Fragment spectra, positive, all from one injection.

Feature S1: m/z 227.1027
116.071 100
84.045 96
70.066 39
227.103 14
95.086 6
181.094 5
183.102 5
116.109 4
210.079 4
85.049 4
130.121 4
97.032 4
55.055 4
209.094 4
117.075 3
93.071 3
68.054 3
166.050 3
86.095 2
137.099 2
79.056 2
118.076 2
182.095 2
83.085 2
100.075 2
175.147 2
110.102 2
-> Formula C10H14N2O4, ion [M+H]+. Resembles PyroGlu-Pro (O=C(O)C1CCCN1C(=O)C1CCC(=O)N1) but not peak for peak; possibly an isomer. Compound class: Carboxylic acids and derivatives. Energy setting: 4.
Assigned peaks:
  227.103 precursor
  116.071 C5H10NO2+
  84.045 C4H6NO+
  70.066 C4H8N+

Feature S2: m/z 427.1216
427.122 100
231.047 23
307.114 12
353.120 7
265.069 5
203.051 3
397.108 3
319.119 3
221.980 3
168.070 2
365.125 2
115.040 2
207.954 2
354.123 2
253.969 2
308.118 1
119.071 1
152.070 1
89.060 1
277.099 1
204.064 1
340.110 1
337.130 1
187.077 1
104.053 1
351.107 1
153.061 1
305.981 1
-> Likely formula C17H24O11 ([M+Na]+, ion C17H24NaO11+). Another ion of the same compound would help confirm this. Energy setting: 4.
Assigned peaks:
  427.122 precursor
  351.107 C15H20NaO8+ (loss of C2H4O3)
  265.069 C11H14NaO6+
  231.047 C7H12NaO7+
  119.071 C5H11O3+
  89.060 C4H9O2+

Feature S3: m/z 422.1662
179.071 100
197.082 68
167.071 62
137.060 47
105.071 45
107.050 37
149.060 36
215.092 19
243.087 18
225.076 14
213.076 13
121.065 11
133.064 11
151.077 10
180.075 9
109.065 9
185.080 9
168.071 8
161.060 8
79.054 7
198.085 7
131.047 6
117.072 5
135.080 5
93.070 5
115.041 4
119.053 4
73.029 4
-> Likely formula C17H24O11 ([M+NH4]+, ion C17H28NO11+). Energy setting: 4.
Assigned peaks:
  243.087 C11H15O6+
  225.076 C11H13O5+
  215.092 C10H15O5+
  213.076 C10H13O5+
  197.082 C10H13O4+
  179.071 C10H11O3+
  167.071 C9H11O3+
  161.060 C10H9O2+
  151.077 C9H11O2+
  149.060 C9H9O2+
  137.060 C8H9O2+
  135.080 C9H11O+
  121.065 C8H9O+
  109.065 C7H9O+
  107.050 C7H7O+
  105.071 C8H9+
  93.070 C7H9+
  79.054 C6H7+

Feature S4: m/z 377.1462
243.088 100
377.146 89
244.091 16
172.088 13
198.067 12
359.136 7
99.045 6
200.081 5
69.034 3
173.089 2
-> C17H20N4O6, seen as [M+H]+. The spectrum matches Riboflavin, Cc1cc2nc3c(O)nc(=O)nc-3n(CC(O)C(O)C(O)CO)c2cc1C (MSI level 2). (Organoheterocyclic compounds / Pteridines and derivatives). Energy setting: 4.
Assigned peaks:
  377.146 precursor
  359.136 C17H19N4O5+ (loss of H2O)
  200.081 C11H10N3O+
  198.067 C11H8N3O+
  172.088 C10H10N3+
  99.045 C5H7O2+
  69.034 C4H5O+

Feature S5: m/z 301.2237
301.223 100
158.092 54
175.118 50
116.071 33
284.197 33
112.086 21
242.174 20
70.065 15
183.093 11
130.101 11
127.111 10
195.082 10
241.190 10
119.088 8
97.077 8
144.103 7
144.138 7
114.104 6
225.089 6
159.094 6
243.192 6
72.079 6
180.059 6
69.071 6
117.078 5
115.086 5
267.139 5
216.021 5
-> Likely formula C14H28N4O3 ([M+H]+, ion C14H29N4O3+). Likely class: Carboxylic acids and derivatives. Energy setting: 4.
Assigned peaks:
  301.223 precursor
  284.197 C14H26N3O3+ (loss of NH3)
  158.092 C6H12N3O2+
  144.138 C8H18NO+
  116.071 C5H10NO2+
  115.086 C5H11N2O+
  112.086 C5H10N3+
  97.077 C5H9N2+
  70.065 C4H8N+

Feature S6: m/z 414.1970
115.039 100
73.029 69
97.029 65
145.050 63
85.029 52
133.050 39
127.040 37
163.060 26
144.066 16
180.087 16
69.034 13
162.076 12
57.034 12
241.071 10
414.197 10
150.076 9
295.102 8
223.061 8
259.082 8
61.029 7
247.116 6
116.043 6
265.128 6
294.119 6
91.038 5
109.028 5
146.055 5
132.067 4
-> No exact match. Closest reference: 3-Hexenylvicianoside, CCC=CCCOC1OC(COC2OCC(O)C(O)C2O)C(O)C(O)C1O ([M+NH4]+ 412.2177), shifted by +1.9793 (+O -CH2). So [M+NH4]+ of C16H28O11. The formula is firmer than the structure. Energy setting: 4.
Assigned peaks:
  414.197 precursor
  295.102 C11H19O9+
  265.128 C11H21O7+
  223.061 C11H11O5+
  163.060 C6H11O5+
  150.076 C5H12NO4+
  145.050 C6H9O4+
  133.050 C5H9O4+
  127.040 C6H7O3+
  115.039 C5H7O3+
  109.028 C6H5O2+
  97.029 C5H5O2+
  85.029 C4H5O2+
  73.029 C3H5O2+
  69.034 C4H5O+
  61.029 C2H5O2+
  57.034 C3H5O+

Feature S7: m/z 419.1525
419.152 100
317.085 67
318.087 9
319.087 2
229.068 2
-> Likely formula C16H28O11 ([M+Na]+, ion C16H28NaO11+). Likely class: Fatty Acyls. Energy setting: 4.
Ranked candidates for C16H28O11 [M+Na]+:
  CCC(C)C(=O)OC1OC(COC2OCC(O)C(O)C2O)C(O)C(O)C1O (0.14)
  1-(3-Methylbutanoyl)-6-apiosylglucose, CC(C)CC(=O)OC1OC(COC2OCC(O)(CO)C2O)C(O)C(O)C1O (0.06)
  none of these (0.80)
Assigned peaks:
  419.152 precursor
  317.085 C11H18NaO9+

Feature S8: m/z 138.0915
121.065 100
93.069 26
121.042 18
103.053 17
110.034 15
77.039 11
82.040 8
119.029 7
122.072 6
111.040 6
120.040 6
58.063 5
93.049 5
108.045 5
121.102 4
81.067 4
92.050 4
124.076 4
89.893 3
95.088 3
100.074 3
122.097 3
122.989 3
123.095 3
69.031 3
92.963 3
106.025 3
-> Ion formula C8H12NO+; adduct and structure open. Energy setting: 4.
Assigned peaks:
  121.065 C8H9O+ (loss of NH3)
  108.045 C6H6NO+ (loss of C2H6)
  77.039 C6H5+ (loss of C2H7NO)

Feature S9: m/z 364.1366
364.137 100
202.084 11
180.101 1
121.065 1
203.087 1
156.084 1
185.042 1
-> Likely formula C16H23NO7 ([M+Na]+, ion C16H23NNaO7+). Energy setting: 4.
Ranked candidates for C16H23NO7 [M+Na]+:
  CC(=O)NCCc1ccc(OC2OC(CO)C(O)C(O)C2O)cc1 (0.11)
  none of these (0.89)
Assigned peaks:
  364.137 precursor
  202.084 C10H13NNaO2+
  185.042 C6H10NaO5+
  121.065 C8H9O+

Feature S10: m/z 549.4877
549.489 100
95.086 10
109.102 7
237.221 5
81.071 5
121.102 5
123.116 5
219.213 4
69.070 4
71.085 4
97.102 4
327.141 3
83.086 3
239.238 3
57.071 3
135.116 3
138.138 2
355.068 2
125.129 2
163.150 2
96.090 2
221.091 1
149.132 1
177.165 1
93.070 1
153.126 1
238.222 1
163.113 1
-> Ion formula C35H65O4+; adduct and structure open. Energy setting: 4.
Assigned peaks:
  549.489 precursor
  239.238 C16H31O+
  237.221 C16H29O+
  149.132 C11H17+
  121.102 C9H13+
  109.102 C8H13+
  97.102 C7H13+
  95.086 C7H11+
  93.070 C7H9+
  83.086 C6H11+
  71.085 C5H11+
  69.070 C5H9+
  57.071 C4H9+

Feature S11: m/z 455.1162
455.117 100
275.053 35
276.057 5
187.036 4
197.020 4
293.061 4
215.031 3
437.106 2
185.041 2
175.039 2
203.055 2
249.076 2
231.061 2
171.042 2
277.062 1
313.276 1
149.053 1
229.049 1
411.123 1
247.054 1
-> C18H24O12, seen as [M+Na]+. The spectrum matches Asperulosidic acid, CC(=O)OCC1=CC(O)C2C(C(=O)O)=COC(OC3OC(CO)C(O)C(O)C3O)C12 (MSI level 2). Isomers are not excluded. (Prenol lipids). Energy setting: 4.
Assigned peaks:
  455.117 precursor
  437.106 C18H22NaO11+ (loss of H2O)
  275.053 C12H12NaO6+
  249.076 C13H13O5+
  215.031 C10H8NaO4+
  203.055 C8H11O6+
  175.039 C10H7O3+
  171.042 C9H8NaO2+

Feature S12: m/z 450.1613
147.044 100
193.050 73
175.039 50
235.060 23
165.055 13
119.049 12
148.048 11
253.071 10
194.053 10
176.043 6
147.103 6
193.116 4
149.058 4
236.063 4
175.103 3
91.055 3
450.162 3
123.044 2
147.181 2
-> Level 2: Asperulosidic acid | C18H24O12 | [M+NH4]+ | CC(=O)OCC1=CC(O)C2C(C(=O)O)=COC(OC3OC(CO)C(O)C(O)C3O)C12 Regioisomers cannot be ruled out by MS2. Energy setting: 4.
Assigned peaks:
  450.162 precursor
  253.071 C12H13O6+
  235.060 C12H11O5+
  193.050 C10H9O4+
  175.039 C10H7O3+
  165.055 C9H9O3+
  147.044 C9H7O2+
  123.044 C7H7O2+
  119.049 C8H7O+
  91.055 C7H7+
